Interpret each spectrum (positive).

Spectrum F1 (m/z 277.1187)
strong (>30%): 130.0653 [C9H8N+] 146.0605 [C9H8NO+] 172.0755 [C11H10NO+] 184.0685 199.0868 [C12H11N2O+] 245.0916 [C13H13N2O3+]
medium (5-30%): 132.0461 [C8H6NO+] 132.0815 [C9H10N+] 136.0632 [C7H8N2O+•] 144.0795 155.0602 [C10H7N2+] 171.0913 [C11H11N2+] 181.0796 183.0931 [C12H11N2+] 185.0725 188.0719 [C11H10NO2+] 200.0881 201.1028 [C12H13N2O+] 232.1085 259.1075 [C14H15N2O3+] 275.1089 277.1177 [C14H17N2O4+ precursor]
Which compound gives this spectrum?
C14H17N2O4+; most likely C14H16N2O4 as [M+H]+. No structure assigned. (p = 0.96). Elutes at 1.4 min.

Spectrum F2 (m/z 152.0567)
strong (>30%): 110.0359 [C4H4N3O+] 135.0301 [C5H3N4O+] 150.0911
medium (5-30%): 80.0246 [C3H2N3+] 80.0496 106.0658 107.0355 [C4H3N4+] 108.0451 109.0512 [C4H5N4+] 120.0436 134.0473 [C5H4N5+] 136.0312 152.0582 [C5H6N5O+ precursor]
weak (<5%): 82.0407 [C3H4N3+] 92.0498 94.0662 107.0735 110.0599 117.0591 126.0568 128.0455 133.0476
What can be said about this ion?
The ion is C5H6N5O+. Class: Imidazopyrimidines. (p = 1.00). Elutes at 0.4 min.

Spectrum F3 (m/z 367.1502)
strong (>30%): 144.0808 [C10H10N+] 146.0601 [C9H8NO+] 156.0806 [C11H10N+] 188.0710 [C11H10NO2+] 229.0978 [C13H13N2O2+]
medium (5-30%): 118.0648 [C8H8N+] 130.0651 [C9H8N+ indolylmethyl (quinolinium)] 132.0811 [C9H10N+] 147.0639 168.0813 [C12H10N+] 170.0612 [C11H8NO+] 172.0609 [C7H10NO4+] 183.0924 [C12H11N2+] 189.0741 202.0831 218.0667 [C8H12NO6+] 230.0844 258.1128 [C15H16NO3+] 276.1243 [C15H18NO4+] 303.1341 [C16H19N2O4+] 332.1125 [C17H18NO6+] 349.1393
Identity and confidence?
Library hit: 1-beta-D-Glucopyranosyl-L-tryptophan; C17H22N2O7; [M+H]+; NC(Cc1cn(C2OC(CO)C(O)C(O)C2O)c2ccccc12)C(=O)O. Elutes at 1.0 min.

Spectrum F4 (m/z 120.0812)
strong (>30%): 77.0391 [C6H5+] 91.0551 [C7H7+] 103.0549 [C8H7+]
medium (5-30%): 95.0495 102.0466 [C8H6+•] 104.0573 105.0461 118.0653 120.0812 [C8H10N+ precursor]
weak (<5%): 65.0403 78.0433 80.0533 81.0337 92.0599 93.0579 93.0719 106.0466 117.0553
Identity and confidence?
The ion is C8H10N+. (p = 1.00). Elutes at 0.5 min.

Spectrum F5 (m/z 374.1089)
strong (>30%): 120.0813 [C8H10N+] 124.0394 [C6H6NO2+] 198.0763 [C9H12NO4+] 212.0923 [C10H14NO4+]
medium (5-30%): 106.0295 [C6H4NO+] 125.0425 126.0563 [C6H8NO2+] 141.0186 [C6H5O4+] 166.0866 [C9H12NO2+] 180.0649 199.0803 201.1248
weak (<5%): 85.0297 86.0954 95.0126 107.0323 113.0239 [C5H5O3+] 121.0823 138.0585 164.0719 164.1074 213.0957
Identity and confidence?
C15H20NO10+; most likely C15H19NO10 as [M+H]+. No structure assigned. Class: Organooxygen compounds. (p = 0.91). Elutes at 0.6 min.
Ranked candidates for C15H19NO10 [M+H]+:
O=C(OCC(O)COC1OC(C(=O)O)C(O)C(O)C1O)c1cccnc1 (in silico) 0.15
O=C(OCC(CO)OC1OC(C(=O)O)C(O)C(O)C1O)c1cccnc1 (in silico) 0.06
something else 0.79

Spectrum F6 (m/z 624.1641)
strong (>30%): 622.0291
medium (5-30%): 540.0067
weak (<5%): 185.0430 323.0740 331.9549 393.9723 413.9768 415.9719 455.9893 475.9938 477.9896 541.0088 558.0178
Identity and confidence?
Not annotated. Elutes at 1.7 min.

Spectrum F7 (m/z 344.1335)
strong (>30%): 147.0443 [C9H7O2+]
medium (5-30%): 116.0706 119.0491 [C8H7O+] 146.0607 148.0453 158.0602 [C10H8NO+] 163.0394 [C9H7O3+] 164.0331 165.0538 183.1123 211.0904 301.0869
weak (<5%): 86.0968 120.0799 134.0621 138.0950 145.0497 177.0533 201.1212 237.0671 239.0842 329.1090
Best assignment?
C15H22NO8+; most likely C15H18O8 as [M+NH4]+. No structure assigned. (p = 0.91). Elutes at 2.3 min.
Ranked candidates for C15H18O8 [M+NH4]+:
O=C(C=Cc1ccccc1O)OC1OC(CO)C(O)C(O)C1O 0.05
Coumaroyl Hexoside, O=C(C=Cc1ccc(O)cc1)OC1OC(CO)C(O)C(O)C1O 0.05
O=C(O)C=Cc1ccccc1OC1OC(CO)C(O)C(O)C1O 0.05
O=C(O)C=Cc1ccc(OC2OC(CO)C(O)C(O)C2O)cc1 0.05
something else 0.80

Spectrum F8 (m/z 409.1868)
strong (>30%): 188.0710 [C11H10NO2+]
medium (5-30%): 144.0804 [C10H10N+] 146.0606 [C9H8NO+] 159.0926 [C10H11N2+] 189.0745 205.0970 [C11H13N2O2+]
weak (<5%): 118.0661 132.0818 147.0635 166.0719 170.0604 190.0762 206.0988
Which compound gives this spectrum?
The ion is C22H25N4O4+. (p = 0.99). Elutes at 1.1 min.
Ranked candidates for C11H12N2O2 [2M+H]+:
Tryptophan, NC(Cc1c[nH]c2ccccc12)C(=O)O 0.30
something else 0.70

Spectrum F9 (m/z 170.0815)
strong (>30%): 96.0817 [C6H10N+] 106.0661 [C7H8N+] 108.0814 [C7H10N+] 124.0763 [C7H10NO+] 125.0840
medium (5-30%): 69.0575 70.0670 77.0418 79.0562 82.0295 [C4H4NO+] 91.0575 94.0651 [C6H8N+] 96.0452 [C5H6NO+] 107.0626 108.0450 [C6H6NO+] 109.0769 121.0765 122.0840 141.0738 142.0872 [C7H12NO2+] 153.0173 170.0854
Best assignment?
The ion is C8H12NO3+. Possibly formed in the source. (p = 0.99). Elutes at 0.7 min.

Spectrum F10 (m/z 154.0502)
strong (>30%): 94.0292 [C5H4NO+] 112.0400 [C5H6NO2+] 137.0228 [C7H5O3+]
medium (5-30%): 81.0357
weak (<5%): 113.0433 140.0377
Identity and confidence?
C7H8NO3+; most likely C7H7NO3 as [M+H]+. No structure assigned. (p = 0.96). Elutes at 1.9 min.

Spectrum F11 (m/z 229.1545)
strong (>30%): 142.0866 [C7H12NO2+] 229.1546 [C11H21N2O3+ precursor]
medium (5-30%): 70.0662 [C4H8N+] 86.0604 [C4H8NO+] 96.0813 [C6H10N+] 98.0614 [C5H8NO+] 114.0557 [C5H8NO2+] 124.0763 [C7H10NO+] 138.0545 143.0896 144.0654 [C6H10NO3+] 167.0721 170.0832 212.1264
weak (<5%): 84.0829 97.0294 [C5H5O2+] 116.0709 [C5H10NO2+] 123.0438 133.0770 [C8H9N2+] 170.1173 [C9H16NO2+] 184.0971 194.0820
What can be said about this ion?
C11H21N2O3+; most likely C11H20N2O3 as [M+H]+. No structure assigned. (p = 0.85). Elutes at 0.4 min.
Ranked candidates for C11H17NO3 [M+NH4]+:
isoproterenol, CC(C)NCC(O)c1ccc(O)c(O)c1 0.15
something else 0.85

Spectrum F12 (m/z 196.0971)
strong (>30%): 96.0448 [C5H6NO+]
medium (5-30%): 91.0542 [C7H7+] 97.0506 107.0486 [C7H7O+] 108.0439 [C6H6NO+] 118.0646 [C8H8N+] 124.0412 124.0779 134.0623 134.0974 [C9H12N+] 135.0477 135.0662 136.0773 [C8H10NO+] 146.0607 [C9H8NO+] 147.0470 147.0652 149.1083 150.0563 [C8H8NO2+] 150.0928 [C9H12NO+] 176.0712 178.0872 [C10H12NO2+] 196.0979 [C10H14NO3+ precursor]
What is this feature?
C10H14NO3+; most likely C10H13NO3 as [M+H]+. No structure assigned. (p = 0.76). Elutes at 0.6 min.

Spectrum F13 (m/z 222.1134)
strong (>30%): 119.0736 [C8H9N+•] 158.0961 [C11H12N+] 176.1069 [C11H14NO+]
medium (5-30%): 91.0544 [C7H7+] 103.0539 [C8H7+] 108.0435 117.0630 118.0649 [C8H8N+] 120.0804 [C8H10N+] 121.0289 [C7H5O2+] 124.0774 130.0666 [C9H8N+] 131.0868 [C10H11+] 132.0772 136.0626 143.0729 [C10H9N+•] 150.0553 [C8H8NO2+] 159.0987 165.0551 [C9H9O3+] 177.1111 188.0932 222.1107
Best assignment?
C12H16NO3+; most likely C12H15NO3 as [M+H]+. No structure assigned. (p = 0.95). Elutes at 0.8 min.
Ranked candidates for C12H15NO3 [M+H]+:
2-(2-oxopropylamino)-3-phenylpropanoic acid, CC(=O)CNC(Cc1ccccc1)C(=O)O 0.45
something else 0.55

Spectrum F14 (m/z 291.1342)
strong (>30%): 190.0742 [C10H10N2O2+•] 205.0979 [C11H13N2O2+] 276.1112 [C14H16N2O4+•] 291.1331 [C15H19N2O4+ precursor]
medium (5-30%): 120.0836 123.0458 130.0661 [C9H8N+] 130.0863 [C6H12NO2+] 132.0425 136.0601 [C4H10NO4+] 147.0444 [C9H7O2+] 154.1217 157.0777 [C10H9N2+] 158.0584 158.0780 161.0731 174.0936 181.0162 185.0735 191.0781 203.0807 206.0972
Annotation?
C15H19N2O4+; most likely C15H18N2O4 as [M+H]+. No structure assigned. (p = 0.94). Elutes at 2.2 min.
Ranked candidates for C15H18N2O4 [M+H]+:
CC(C)c1nc2cc3c(cc2n1CCCC(=O)O)OCO3 0.07
4-[(5,7-dimethoxyisoquinolin-1-yl)amino]butanoic acid, COc1cc(OC)c2ccnc(NCCCC(=O)O)c2c1 0.03
something else 0.90

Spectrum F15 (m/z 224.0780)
strong (>30%): 135.0310 [C5H3N4O+] 178.0727 [C7H8N5O+]
medium (5-30%): 108.0450 [C6H6NO+] 110.0353 [C4H4N3O+] 153.0410 [C5H5N4O2+] 161.0459 [C7H5N4O+] 179.0577 [C7H7N4O2+]
weak (<5%): 107.0494 131.0678 133.0497 134.0364 134.0615 136.0513 [C6H6N3O+] 144.0666 152.0485 154.0455 160.0999 166.0497 167.0683 180.1025 205.0992 224.0799 [C8H10N5O3+ precursor]
What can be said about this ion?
C8H10N5O3+; most likely C8H9N5O3 as [M+H]+. No structure assigned. Class: Carboxylic acids and derivatives. (p = 0.98). Elutes at 0.5 min.
Ranked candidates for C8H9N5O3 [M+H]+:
2-[(6-oxo-1,7-dihydropurin-2-yl)amino]propanoic acid, CC(Nc1nc2nc[nH]c2c(=O)[nH]1)C(=O)O 0.47
N2-Carboxyethyl-guanine, O=C(O)CCNc1nc2nc[nH]c2c(=O)[nH]1 0.08
something else 0.45

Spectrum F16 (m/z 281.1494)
strong (>30%): 134.0605 [C8H8NO+] 136.0615 [C4H10NO4+] 150.0779 235.1438 [C13H19N2O2+] 281.1504 [C14H21N2O4+ precursor]
medium (5-30%): 105.0709 [C8H9+] 107.0501 [C7H7O+] 110.0728 120.0815 [C8H10N+] 122.0623 123.0781 130.0660 [C9H8N+] 132.0820 [C9H10N+] 133.0636 135.0653 147.0453 [C9H7O2+] 148.0767 [C9H10NO+] 152.0571 176.0725 [C10H10NO2+] 180.0628 236.1449 238.1550
What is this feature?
C14H21N2O4+ fits the precursor and fragments; [M+H]+ of C14H20N2O4. Structure not assigned. Elutes at 0.7 min.

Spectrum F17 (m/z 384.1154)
strong (>30%): 252.0729
medium (5-30%): 136.0625 [C5H6N5+ protonated adenine] 162.0777 188.0582 [C8H6N5O+] 192.0522 206.0657 234.0623 253.0752
weak (<5%): 112.0758 120.0821 148.0603 [C5H10NO4+] 152.0567 163.0803 175.0963 189.0604 202.1066 220.1218 229.1539 235.0673 242.1004 254.0803 384.1183 [C14H18N5O8+ precursor]
Identity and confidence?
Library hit: S-N6-succinyladenosine; C14H17N5O8; [M+H]+; O=C(O)CC(Nc1ncnc2c1ncn2C1OC(CO)C(O)C1O)C(=O)O. Elutes at 0.8 min.

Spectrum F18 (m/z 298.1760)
strong (>30%): 110.0720 [C5H8N3+] 252.1710 [C13H22N3O2+]
medium (5-30%): 83.0609 [C4H7N2+] 86.0982 93.0444 [C5H5N2+] 95.0601 [C5H7N2+] 122.0607 [C7H8NO+] 148.0411 156.0784 [C6H10N3O2+] 180.0654 [C9H10NO3+] 183.0661 [C9H11O4+] 224.1521 [C12H20N2O2+•] 253.1605 254.1877 [C13H24N3O2+] 298.1765 [C14H24N3O4+ precursor]
weak (<5%): 111.0753 121.0310 136.0755 [C8H10NO+] 147.0456 164.0707 [C9H10NO2+] 169.0985 [C8H13N2O2+] 182.0795
What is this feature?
C14H24N3O4+; most likely C14H23N3O4 as [M+H]+. No structure assigned. Class: Carboxylic acids and derivatives. (p = 0.85). Elutes at 2.1 min.
Ranked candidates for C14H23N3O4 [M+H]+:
CCCCCCC(NC(Cc1cnc[nH]1)C(=O)O)C(=O)O 0.39
CCCCCC(O)CC(=O)NC(Cc1cnc[nH]1)C(=O)O (in silico) 0.06
CC1(C)COC(CCNC(Cc2cnc[nH]2)C(=O)O)OC1 0.05
something else 0.50

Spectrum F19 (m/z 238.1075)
strong (>30%): 132.0813 [C9H10N+] 146.0963 [C10H12N+]
medium (5-30%): 91.0557 103.0552 [C8H7+] 105.0705 [C8H9+] 117.0562 [C5H9O3+] 118.0647 [C8H8N+] 119.0733 [C8H9N+•] 120.0811 [C8H10N+] 123.0554 129.0687 130.0641 133.0837 136.0730 144.0800 145.0763 147.1006 166.0611 192.1011 193.1051 209.0912
weak (<5%): 174.0923 [C11H12NO+]
What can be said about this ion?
C12H16NO4+; most likely C12H15NO4 as [M+H]+. No structure assigned. (p = 0.97). Elutes at 0.8 min.
Ranked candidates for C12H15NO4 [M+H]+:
1-carboxyethylphenylalanine, CC(NC(Cc1ccccc1)C(=O)O)C(=O)O 0.32
something else 0.68

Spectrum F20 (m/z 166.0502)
strong (>30%): 112.0398 [C5H6NO2+] 120.0446 [C7H6NO+] 148.0394 [C8H6NO2+]
medium (5-30%): 92.0501 [C6H6N+] 94.0297 [C5H4NO+] 94.0665 [C6H8N+] 103.0557 120.0809 121.0480 122.0599 [C7H8NO+] 123.0647 124.0403 [C6H6NO2+] 164.1068 166.0500 [C8H8NO3+ precursor]
weak (<5%): 65.0405 77.0409 84.9614 93.0598 104.0583 131.0756 149.0436 149.0842
What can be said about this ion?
C8H8NO3+; most likely C8H7NO3 as [M+H]+. No structure assigned. (p = 1.00). Elutes at 0.8 min.
Ranked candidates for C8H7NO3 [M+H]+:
2-Hydroxy-4H-benzo[1,4]oxazin-3-one, O=C1Nc2ccccc2OC1O 0.11
O=C1CC(O)c2[nH]ccc2C1=O (in silico) 0.03
something else 0.86

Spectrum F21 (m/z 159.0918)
strong (>30%): 115.0540 [C9H7+] 117.0580 [C8H7N+•] 130.0661 [C9H8N+] 132.0810 [C9H10N+] 142.0654 [C10H8N+]
medium (5-30%): 89.0396 [C7H5+] 91.0550 [C7H7+] 116.0516 118.0621 131.0720 133.0862 140.0471 143.0717 157.0766 159.0906 [C10H11N2+ precursor]
weak (<5%): 79.0545 90.0442 98.0609 103.0554 [C8H7+] 105.0706 141.0599
Best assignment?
C10H11N2+; most likely C10H10N2 as [M+H]+. No structure assigned. (p = 0.94). Elutes at 1.0 min.
Ranked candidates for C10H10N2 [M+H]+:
1,2,3,4-tetrahydropyrrolo[2,3-b]indole, c1ccc2c3c([nH]c2c1)NCC3 0.39
3-(aziridin-2-yl)-1H-indole, c1ccc2c(C3CN3)c[nH]c2c1 0.10
2-(1H-indol-3-yl)ethanimine, N=CCc1c[nH]c2ccccc12 0.06
something else 0.45

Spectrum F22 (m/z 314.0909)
strong (>30%): 136.0620
medium (5-30%): 86.0968 97.0285 [C5H5O2+] 137.0625 140.0713 164.0568 [C6H6N5O+] 178.0730 [C7H8N5O+]
weak (<5%): 84.0458 112.0761 116.0701 122.0621 130.0499 132.1017 147.0430 148.0616 162.0685 166.0490 167.0700 168.0646 170.0814 186.0751 222.0745
Identity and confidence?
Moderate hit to 5'-Deoxy-5'-(methylsulfinyl)adenosine, O1C(CS(C)=O)C(O)C(O)C1n1cnc2c(N)ncnc21; C11H15N5O4S as [M+H]+. The formula is firmer than the structure. Class: 5'-deoxyribonucleosides. Elutes at 0.4 min.

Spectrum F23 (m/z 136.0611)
strong (>30%): 119.0348 [C5H3N4+] 136.0610 [C5H6N5+ precursor]
medium (5-30%): 92.0242 [C4H2N3+] 94.0400 [C4H4N3+] 109.0505 [C4H5N4+] 120.0373
weak (<5%): 65.0150 67.0294 [C3H3N2+] 82.0399 [C3H4N3+] 91.0542 107.0484 110.0337
Identity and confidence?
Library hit: Adenine; C5H5N5; [M+H]+; Nc1ncnc2[nH]cnc12. Isomers are not excluded. Elutes at 0.3 min.

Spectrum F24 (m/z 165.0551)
strong (>30%): 91.0546 [C7H7+] 119.0494 [C8H7O+] 147.0445 [C9H7O2+]
medium (5-30%): 65.0411 80.0500 92.0557 95.0501 [C6H7O+] 103.0561 120.0545 123.0438 [C7H7O2+] 124.0854 148.0778 151.0337
weak (<5%): 84.9605 109.0780 163.1285
Best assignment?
The ion is C9H9O3+. Class: Cinnamic acids and derivatives. (p = 1.00). Elutes at 2.3 min.

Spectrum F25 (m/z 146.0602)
strong (>30%): 146.0603 [C9H8NO+ precursor]
medium (5-30%): 91.0551 [C7H7+] 103.0559 104.0501 [C7H6N+] 115.0533 116.0559 117.0582 [C8H7N+•] 118.0651 [C8H8N+] 128.0499 [C9H6N+] 143.0741 144.0812
weak (<5%): 65.0391 [C5H5+] 127.0523 142.0673 144.1059
Best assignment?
The ion is C9H8NO+. Class: Indoles and derivatives. Possibly formed in the source. (p = 1.00). Elutes at 1.5 min.

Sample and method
Study organism: Rhinoceros
MS platform: maXis
Preparation in this study: Serum extracted with methanol; C18 reversed-phase UHPLC on Bruker maXis Q-TOF, positive mode LC-MS/MS.
Study: SD Zoo - Rhino serum - 2020
